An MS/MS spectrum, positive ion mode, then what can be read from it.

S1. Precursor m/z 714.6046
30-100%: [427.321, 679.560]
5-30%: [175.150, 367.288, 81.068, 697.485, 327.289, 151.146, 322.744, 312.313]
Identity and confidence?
Lipid: DG 17:0_25:6 (C45H76O5, [M+NH4]+). Elutes at 3.1 min.
Peak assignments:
  327.289 C20H39O3+
  427.321 C28H43O3+
  679.560 C45H75O4+ loss of H2O + NH3

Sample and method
Preparation in this study: Urine frozen at -80 C; analysed by Q-TOF LC-MS/MS in positive mode; pooled group samples injected at two volumes.
Sample metadata: run type: pooled QC; method: Q-TOF LC-MS/MS positive mode
Data set: Metabolomics Workbench ST000329 - GNPS - Minimal change disease and focal segmental sclerosis in urine
Keywords: Metabolomics Workbench, ST000329, Metabolomics
MassIVE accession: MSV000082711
